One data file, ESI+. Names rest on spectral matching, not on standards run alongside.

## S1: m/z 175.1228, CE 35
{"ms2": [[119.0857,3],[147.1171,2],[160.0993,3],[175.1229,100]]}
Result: Ion formula C11H15N2+; adduct and structure open. Confidence 0.99. RT 236 s.
Annotated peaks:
175.1229 C11H15N2+ precursor
160.0993 C10H12N2+•
119.0857 C9H11+ loss of C2H4N2

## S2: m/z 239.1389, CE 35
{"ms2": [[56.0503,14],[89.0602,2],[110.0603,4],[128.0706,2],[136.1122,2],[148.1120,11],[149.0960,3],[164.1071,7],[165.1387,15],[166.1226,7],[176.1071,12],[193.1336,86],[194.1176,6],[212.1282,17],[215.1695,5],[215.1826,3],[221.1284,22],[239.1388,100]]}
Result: Ion formula C12H19N2O3+; adduct and structure open. Likely class: Carboxylic acids and derivatives. Confidence 0.98. RT 237 s.
Annotated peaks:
239.1388 C12H19N2O3+ precursor
221.1284 C12H17N2O2+ loss of H2O
212.1282 C11H18NO3+ loss of HCN
194.1176 C11H16NO2+ loss of CH3NO
193.1336 C11H17N2O+ loss of CH2O2
176.1071 C11H14NO+ loss of CH5NO2
166.1226 C10H16NO+ loss of C2H3NO2
165.1387 C10H17N2+ loss of C2H2O3
164.1071 C10H14NO+ loss of C2H5NO2
148.1120 C10H14N+ loss of C2H5NO3
110.0603 C6H8NO+
56.0503 C3H6N+

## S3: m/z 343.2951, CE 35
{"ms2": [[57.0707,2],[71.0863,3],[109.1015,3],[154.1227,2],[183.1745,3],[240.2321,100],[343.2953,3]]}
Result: [M]+, C19H39N2O3, [N+](C)(C)(CCCNC(=O)CCCCCCCCCCC)CC(=O)O, Lauramidopropyl betaine [level 2] Chain, branch and double-bond positions are not determined. Compound class: Carboxylic acids and derivatives. RT 239 s.
Annotated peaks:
343.2953 C19H39N2O3+ precursor
240.2321 C15H30NO+
109.1015 C8H13+
71.0863 C5H11+
57.0707 C4H9+

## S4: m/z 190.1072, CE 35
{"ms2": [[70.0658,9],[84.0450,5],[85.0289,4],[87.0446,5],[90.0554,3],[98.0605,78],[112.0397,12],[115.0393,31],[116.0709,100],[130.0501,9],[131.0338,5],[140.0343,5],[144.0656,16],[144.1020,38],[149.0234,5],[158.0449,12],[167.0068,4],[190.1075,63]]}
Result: Ion formula C8H16NO4+; adduct and structure open. Likely class: Carboxylic acids and derivatives. Confidence 1.00. RT 240 s.
Annotated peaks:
190.1075 C8H16NO4+ precursor
144.1020 C7H14NO2+ loss of CH2O2
144.0656 C6H10NO3+ loss of C2H6O
131.0338 C5H7O4+ loss of C3H9N
130.0501 C5H8NO3+ loss of C3H8O
116.0709 C5H10NO2+ loss of C3H6O2
115.0393 C5H7O3+ loss of C3H9NO
112.0397 C5H6NO2+ loss of C3H10O2
98.0605 C5H8NO+ loss of C3H8O3
87.0446 C4H7O2+
84.0450 C4H6NO+
70.0658 C4H8N+

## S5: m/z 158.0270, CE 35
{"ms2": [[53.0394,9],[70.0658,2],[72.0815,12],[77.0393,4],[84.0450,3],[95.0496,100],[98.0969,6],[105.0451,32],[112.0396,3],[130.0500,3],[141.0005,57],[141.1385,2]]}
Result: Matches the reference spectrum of Benzenesulfonamide. Formula C6H7NO2S, ion [M+H]+, structure N=S(=O)(O)c1ccccc1. RT 242 s.
Annotated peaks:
141.0005 C6H5O2S+ loss of NH3
95.0496 C6H7O+ loss of HNOS
77.0393 C6H5+ phenyl
53.0394 C4H5+

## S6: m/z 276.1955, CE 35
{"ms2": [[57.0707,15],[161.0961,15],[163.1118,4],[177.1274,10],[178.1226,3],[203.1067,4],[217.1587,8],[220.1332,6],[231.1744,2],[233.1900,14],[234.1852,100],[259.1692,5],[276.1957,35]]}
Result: Ion formula C17H26NO2+; adduct and structure open. Confidence 0.93. RT 244 s.
Annotated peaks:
276.1957 C17H26NO2+ precursor
259.1692 C17H23O2+ loss of NH3
234.1852 C15H24NO+ loss of C2H2O
233.1900 C16H25O+ loss of HNCO
220.1332 C13H18NO2+ loss of C4H8
217.1587 C15H21O+ loss of C2H5NO
203.1067 C13H15O2+ loss of C4H11N
177.1274 C12H17O+ loss of C5H9NO
161.0961 C11H13O+
57.0707 C4H9+

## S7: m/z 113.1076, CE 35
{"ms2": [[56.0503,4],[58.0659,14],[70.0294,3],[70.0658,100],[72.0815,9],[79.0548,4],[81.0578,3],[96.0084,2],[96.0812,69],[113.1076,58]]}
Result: Likely formula C6H12N2 ([M+H]+, ion C6H13N2+). Confidence 0.96. RT 246 s.
Annotated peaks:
113.1076 C6H13N2+ precursor
96.0812 C6H10N+ loss of NH3
72.0815 C4H10N+ loss of C2H3N
70.0658 C4H8N+ loss of C2H5N
58.0659 C3H8N+ loss of C3H5N

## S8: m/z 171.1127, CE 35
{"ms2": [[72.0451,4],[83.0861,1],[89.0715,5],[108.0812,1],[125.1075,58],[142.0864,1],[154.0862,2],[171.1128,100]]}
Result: Ion formula C8H15N2O2+; adduct and structure open. Confidence 0.99. RT 247 s.
Annotated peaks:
171.1128 C8H15N2O2+ precursor
154.0862 C8H12NO2+ loss of NH3
125.1075 C7H13N2+ loss of CH2O2
89.0715 C3H9N2O+ loss of C5H6O
72.0451 C3H6NO+ loss of C5H9NO

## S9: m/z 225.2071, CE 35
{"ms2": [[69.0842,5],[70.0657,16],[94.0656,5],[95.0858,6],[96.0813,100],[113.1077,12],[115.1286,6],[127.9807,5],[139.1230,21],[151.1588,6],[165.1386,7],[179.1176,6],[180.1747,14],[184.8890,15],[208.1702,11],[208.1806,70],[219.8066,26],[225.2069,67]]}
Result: Likely formula C12H24N4 ([M+H]+, ion C12H25N4+). Confidence 0.90. RT 248 s.
Ranked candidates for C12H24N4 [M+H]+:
CC1CC2NC(C)NC3NC(C)CC(N1)C23: 0.14
5,12-dimethyl-1,4,8,11-tetrazacyclotetradeca-4,11-diene, CC1=NCCNCCC(C)=NCCNCC1: 0.10
CC1CC2NC(C)CC3NC(C)CC(N1)N32: 0.04
not listed: 0.72
Annotated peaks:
225.2069 C12H25N4+ precursor
208.1806 C12H22N3+ loss of NH3
165.1386 C10H17N2+ loss of C2H8N2
139.1230 C8H15N2+ loss of C4H10N2
113.1077 C6H13N2+
96.0813 C6H10N+
95.0858 C7H11+
94.0656 C6H8N+
70.0657 C4H8N+

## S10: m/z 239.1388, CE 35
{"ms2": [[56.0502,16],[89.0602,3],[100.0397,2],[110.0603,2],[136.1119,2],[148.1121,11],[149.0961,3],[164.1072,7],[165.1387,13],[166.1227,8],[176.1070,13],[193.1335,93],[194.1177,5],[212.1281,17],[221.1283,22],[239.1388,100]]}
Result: Ion formula C12H19N2O3+; adduct and structure open. Confidence 0.98. RT 249 s.
Annotated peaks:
239.1388 C12H19N2O3+ precursor
221.1283 C12H17N2O2+ loss of H2O
212.1281 C11H18NO3+ loss of HCN
194.1177 C11H16NO2+ loss of CH3NO
193.1335 C11H17N2O+ loss of CH2O2
176.1070 C11H14NO+ loss of CH5NO2
166.1227 C10H16NO+ loss of C2H3NO2
165.1387 C10H17N2+ loss of C2H2O3
164.1072 C10H14NO+ loss of C2H5NO2
148.1121 C10H14N+ loss of C2H5NO3
56.0502 C3H6N+

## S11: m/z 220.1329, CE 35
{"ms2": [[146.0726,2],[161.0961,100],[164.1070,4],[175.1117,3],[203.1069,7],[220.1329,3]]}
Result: Ion formula C13H18NO2+; adduct and structure open. Confidence 0.98. RT 250 s.
Annotated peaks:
220.1329 C13H18NO2+ precursor
203.1069 C13H15O2+ loss of NH3
161.0961 C11H13O+ loss of C2H5NO

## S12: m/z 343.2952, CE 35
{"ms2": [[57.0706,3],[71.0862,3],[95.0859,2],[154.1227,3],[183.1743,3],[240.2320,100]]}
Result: [M+H]+, C19H38N2O3, C(CC[N+](C)(C)CC(=O)[O-])NC(=O)CCCCCCCCCCC, Lauramidopropyl betaine [level 2] The spectrum does not place double bonds or branches. RT 251 s.
Annotated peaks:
240.2320 C15H30NO+
183.1743 C12H23O+
95.0859 C7H11+
71.0862 C5H11+
57.0706 C4H9+

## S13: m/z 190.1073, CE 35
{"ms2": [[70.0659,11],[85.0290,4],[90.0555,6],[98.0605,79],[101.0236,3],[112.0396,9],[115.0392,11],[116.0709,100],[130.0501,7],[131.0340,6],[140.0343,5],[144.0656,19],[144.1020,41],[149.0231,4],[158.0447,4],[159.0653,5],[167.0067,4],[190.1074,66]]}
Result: Ion formula C8H16NO4+; adduct and structure open. Likely class: Carboxylic acids and derivatives. Confidence 1.00. RT 252 s.
Annotated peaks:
190.1074 C8H16NO4+ precursor
159.0653 C7H11O4+ loss of CH5N
144.1020 C7H14NO2+ loss of CH2O2
144.0656 C6H10NO3+ loss of C2H6O
131.0340 C5H7O4+ loss of C3H9N
130.0501 C5H8NO3+ loss of C3H8O
116.0709 C5H10NO2+ loss of C3H6O2
115.0392 C5H7O3+ loss of C3H9NO
112.0396 C5H6NO2+ loss of C3H10O2
98.0605 C5H8NO+ loss of C3H8O3
90.0555 C3H8NO2+
85.0290 C4H5O2+
70.0659 C4H8N+

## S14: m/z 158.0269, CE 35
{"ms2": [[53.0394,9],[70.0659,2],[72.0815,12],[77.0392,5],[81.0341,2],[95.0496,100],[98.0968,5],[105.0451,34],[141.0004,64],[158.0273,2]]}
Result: Ion formula C6H8NO2S+; adduct and structure open. Likely class: Benzene and substituted derivatives. Confidence 1.00. RT 253 s.
Annotated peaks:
158.0273 C6H8NO2S+ precursor
141.0004 C6H5O2S+ loss of NH3
95.0496 C6H7O+ loss of HNOS
77.0392 C6H5+ loss of H3NO2S
53.0394 C4H5+

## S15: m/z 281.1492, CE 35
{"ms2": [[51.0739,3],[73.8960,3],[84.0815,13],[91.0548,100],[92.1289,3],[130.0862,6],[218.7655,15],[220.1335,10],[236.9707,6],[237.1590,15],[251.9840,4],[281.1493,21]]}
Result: Likely formula C14H20N2O4 ([M+H]+, ion C14H21N2O4+). Confidence 0.98. RT 255 s.
Ranked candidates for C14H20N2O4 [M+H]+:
Z-Lys-OH, NCCCCC(NC(=O)OCc1ccccc1)C(=O)O: 0.19
N6-(Benzyloxycarbonyl)-lysine(ZLys), NC(CCCCNC(=O)OCc1ccccc1)C(=O)O: 0.10
not listed: 0.71
Annotated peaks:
281.1493 C14H21N2O4+ precursor
220.1335 C13H18NO2+ loss of CH3NO2
130.0862 C6H12NO2+
91.0548 C7H7+
84.0815 C5H10N+

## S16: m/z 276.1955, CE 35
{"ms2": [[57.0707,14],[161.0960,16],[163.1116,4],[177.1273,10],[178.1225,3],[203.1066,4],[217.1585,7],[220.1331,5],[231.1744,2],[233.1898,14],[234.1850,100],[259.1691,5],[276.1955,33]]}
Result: Ion formula C17H26NO2+; adduct and structure open. Confidence 0.93. RT 256 s.
Ranked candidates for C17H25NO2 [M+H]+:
CC(C)(C)c1cc(C2CC(=O)N2)cc(C(C)(C)C)c1O (in silico): 0.10
3-(3,5-ditert-butyl-2-hydroxyphenyl)prop-2-enamide, CC(C)(C)c1cc(C=CC(N)=O)c(O)c(C(C)(C)C)c1: 0.03
not listed: 0.87
Annotated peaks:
276.1955 C17H26NO2+ precursor
259.1691 C17H23O2+ loss of NH3
234.1850 C15H24NO+ loss of C2H2O
233.1898 C16H25O+ loss of HNCO
220.1331 C13H18NO2+ loss of C4H8
217.1585 C15H21O+ loss of C2H5NO
177.1273 C12H17O+ loss of C5H9NO
161.0960 C11H13O+
57.0707 C4H9+

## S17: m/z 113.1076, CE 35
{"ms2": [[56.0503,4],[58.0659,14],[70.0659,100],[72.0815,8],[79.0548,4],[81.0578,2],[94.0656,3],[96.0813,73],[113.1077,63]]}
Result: Likely formula C6H12N2 ([M+H]+, ion C6H13N2+). Confidence 0.96. RT 257 s.
Annotated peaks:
113.1077 C6H13N2+ precursor
96.0813 C6H10N+ loss of NH3
72.0815 C4H10N+ loss of C2H3N
70.0659 C4H8N+ loss of C2H5N
58.0659 C3H8N+ loss of C3H5N

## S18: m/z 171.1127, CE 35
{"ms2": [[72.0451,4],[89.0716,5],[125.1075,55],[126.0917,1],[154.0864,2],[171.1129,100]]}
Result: Likely formula C8H14N2O2 ([M+H]+, ion C8H15N2O2+). Likely class: Carboxylic acids and derivatives. Confidence 0.85. RT 259 s.
Annotated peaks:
171.1129 C8H15N2O2+ precursor
154.0864 C8H12NO2+ loss of NH3
125.1075 C7H13N2+ loss of CH2O2
89.0716 C3H9N2O+ loss of C5H6O
72.0451 C3H6NO+ loss of C5H9NO

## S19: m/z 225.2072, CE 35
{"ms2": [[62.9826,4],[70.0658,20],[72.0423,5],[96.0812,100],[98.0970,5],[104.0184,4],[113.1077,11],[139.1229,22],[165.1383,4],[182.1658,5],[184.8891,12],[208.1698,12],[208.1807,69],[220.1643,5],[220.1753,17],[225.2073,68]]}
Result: Likely formula C12H24N4 ([M+H]+, ion C12H25N4+). Confidence 0.91. RT 260 s.
Ranked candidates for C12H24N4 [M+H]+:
CC1CC2NC(C)NC3NC(C)CC(N1)C23: 0.14
5,12-dimethyl-1,4,8,11-tetrazacyclotetradeca-4,11-diene, CC1=NCCNCCC(C)=NCCNCC1: 0.10
CC1CC2NC(C)CC3NC(C)CC(N1)N32: 0.04
not listed: 0.72
Annotated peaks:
225.2073 C12H25N4+ precursor
208.1807 C12H22N3+ loss of NH3
182.1658 C10H20N3+ loss of C2H5N
165.1383 C10H17N2+ loss of C2H8N2
139.1229 C8H15N2+ loss of C4H10N2
113.1077 C6H13N2+
98.0970 C6H12N+
96.0812 C6H10N+
70.0658 C4H8N+

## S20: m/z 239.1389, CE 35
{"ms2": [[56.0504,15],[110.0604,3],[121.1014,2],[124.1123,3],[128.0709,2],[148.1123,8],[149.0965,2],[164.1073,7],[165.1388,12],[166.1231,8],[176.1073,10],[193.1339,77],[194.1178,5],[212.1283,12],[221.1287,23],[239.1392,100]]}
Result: Ion formula C12H19N2O3+; adduct and structure open. Likely class: Carboxylic acids and derivatives. Confidence 0.98. RT 261 s.
Annotated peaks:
239.1392 C12H19N2O3+ precursor
221.1287 C12H17N2O2+ loss of H2O
212.1283 C11H18NO3+ loss of HCN
194.1178 C11H16NO2+ loss of CH3NO
193.1339 C11H17N2O+ loss of CH2O2
176.1073 C11H14NO+ loss of CH5NO2
166.1231 C10H16NO+ loss of C2H3NO2
165.1388 C10H17N2+ loss of C2H2O3
164.1073 C10H14NO+ loss of C2H5NO2
148.1123 C10H14N+ loss of C2H5NO3
56.0504 C3H6N+

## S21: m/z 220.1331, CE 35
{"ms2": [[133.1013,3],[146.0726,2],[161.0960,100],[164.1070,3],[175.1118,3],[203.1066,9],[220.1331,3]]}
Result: Ion formula C13H18NO2+; adduct and structure open. Confidence 0.98. RT 261 s.
Annotated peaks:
220.1331 C13H18NO2+ precursor
203.1066 C13H15O2+ loss of NH3
161.0960 C11H13O+ loss of C2H5NO

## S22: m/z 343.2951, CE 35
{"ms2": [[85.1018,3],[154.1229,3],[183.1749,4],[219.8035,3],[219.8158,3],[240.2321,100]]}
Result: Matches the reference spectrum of Lauramidopropyl betaine. Formula C19H39N2O3, ion [M]+, structure CCCCCCCCCCCC(=O)NCCC[N+](C)(C)CC(=O)O. Chain, branch and double-bond positions are not determined. RT 263 s.
Annotated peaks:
240.2321 C15H30NO+
85.1018 C6H13+

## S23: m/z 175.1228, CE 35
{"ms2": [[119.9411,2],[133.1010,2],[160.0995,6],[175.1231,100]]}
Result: Ion formula C11H15N2+; adduct and structure open. Confidence 0.92. RT 263 s.
Annotated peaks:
175.1231 C11H15N2+ precursor
160.0995 C10H12N2+•
133.1010 C10H13+ loss of CH2N2

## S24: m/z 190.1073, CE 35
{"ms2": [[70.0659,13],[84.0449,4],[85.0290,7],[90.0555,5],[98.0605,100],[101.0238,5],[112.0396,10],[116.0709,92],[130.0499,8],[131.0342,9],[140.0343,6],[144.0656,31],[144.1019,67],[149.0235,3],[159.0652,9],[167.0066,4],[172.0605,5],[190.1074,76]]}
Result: Ion formula C8H16NO4+; adduct and structure open. Likely class: Carboxylic acids and derivatives. Confidence 1.00. RT 264 s.
Annotated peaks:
190.1074 C8H16NO4+ precursor
159.0652 C7H11O4+ loss of CH5N
144.1019 C7H14NO2+ loss of CH2O2
144.0656 C6H10NO3+ loss of C2H6O
131.0342 C5H7O4+ loss of C3H9N
130.0499 C5H8NO3+ loss of C3H8O
116.0709 C5H10NO2+ loss of C3H6O2
112.0396 C5H6NO2+ loss of C3H10O2
101.0238 C4H5O3+ loss of C4H11NO
98.0605 C5H8NO+ loss of C3H8O3
90.0555 C3H8NO2+
85.0290 C4H5O2+
70.0659 C4H8N+

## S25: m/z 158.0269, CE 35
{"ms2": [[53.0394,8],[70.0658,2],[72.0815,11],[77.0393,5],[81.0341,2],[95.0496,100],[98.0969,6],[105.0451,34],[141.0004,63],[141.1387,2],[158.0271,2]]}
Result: Ion formula C6H8NO2S+; adduct and structure open. Likely class: Benzene and substituted derivatives. Confidence 1.00. RT 265 s.
Annotated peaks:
158.0271 C6H8NO2S+ precursor
141.0004 C6H5O2S+ loss of NH3
95.0496 C6H7O+ loss of HNOS
77.0393 C6H5+ loss of H3NO2S
53.0394 C4H5+

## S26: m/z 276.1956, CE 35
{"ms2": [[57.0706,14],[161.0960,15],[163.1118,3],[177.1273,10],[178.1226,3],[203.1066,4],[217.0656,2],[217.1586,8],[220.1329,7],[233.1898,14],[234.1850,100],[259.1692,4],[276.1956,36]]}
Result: Ion formula C17H26NO2+; adduct and structure open. Confidence 0.93. RT 268 s.
Ranked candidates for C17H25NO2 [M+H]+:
CC(C)(C)c1cc(C2CC(=O)N2)cc(C(C)(C)C)c1O (in silico): 0.10
3-(3,5-ditert-butyl-2-hydroxyphenyl)prop-2-enamide, CC(C)(C)c1cc(C=CC(N)=O)c(O)c(C(C)(C)C)c1: 0.03
not listed: 0.87
Annotated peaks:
276.1956 C17H26NO2+ precursor
259.1692 C17H23O2+ loss of NH3
234.1850 C15H24NO+ loss of C2H2O
233.1898 C16H25O+ loss of HNCO
220.1329 C13H18NO2+ loss of C4H8
217.1586 C15H21O+ loss of C2H5NO
203.1066 C13H15O2+ loss of C4H11N
177.1273 C12H17O+ loss of C5H9NO
161.0960 C11H13O+
57.0706 C4H9+

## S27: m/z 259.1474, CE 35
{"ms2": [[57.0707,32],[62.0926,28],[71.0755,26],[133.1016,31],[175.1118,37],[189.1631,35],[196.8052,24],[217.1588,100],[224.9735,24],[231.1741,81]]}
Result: Unknown. RT 269 s.

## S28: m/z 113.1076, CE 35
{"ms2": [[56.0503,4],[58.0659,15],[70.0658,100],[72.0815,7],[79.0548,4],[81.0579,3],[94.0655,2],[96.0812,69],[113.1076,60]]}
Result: Likely formula C6H12N2 ([M+H]+, ion C6H13N2+). Confidence 0.96. RT 269 s.
Annotated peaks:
113.1076 C6H13N2+ precursor
96.0812 C6H10N+ loss of NH3
72.0815 C4H10N+ loss of C2H3N
70.0658 C4H8N+ loss of C2H5N
58.0659 C3H8N+ loss of C3H5N
56.0503 C3H6N+ loss of C3H7N

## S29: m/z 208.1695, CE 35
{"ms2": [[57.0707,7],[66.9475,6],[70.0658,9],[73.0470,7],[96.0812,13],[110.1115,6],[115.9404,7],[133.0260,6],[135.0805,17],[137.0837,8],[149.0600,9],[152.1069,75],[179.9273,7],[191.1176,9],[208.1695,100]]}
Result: Ion formula C13H22NO+; adduct and structure open. Confidence 0.98. RT 270 s.
Ranked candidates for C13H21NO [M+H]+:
4-[2-(tert-butylamino)ethyl]-2-methylphenol, Cc1cc(CCNC(C)(C)C)ccc1O: 0.10
4-[3-(tert-butylamino)propyl]phenol, CC(C)(C)NCCCc1ccc(O)cc1: 0.06
not listed: 0.84
Annotated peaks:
208.1695 C13H22NO+ precursor
152.1069 C9H14NO+ loss of C4H8
137.0837 C8H11NO+•
135.0805 C9H11O+ loss of C4H11N
96.0812 C6H10N+
70.0658 C4H8N+
57.0707 C4H9+

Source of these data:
Acquired on: Q Exactive
Run details: method: HILIC positive mode DDA; run type: standard; material: standard mix of compounds in water; chromatography: HILIC; SeQuant ZIC- pHILIC (150 x 2.1mm,5um); sample source: Standards
Title: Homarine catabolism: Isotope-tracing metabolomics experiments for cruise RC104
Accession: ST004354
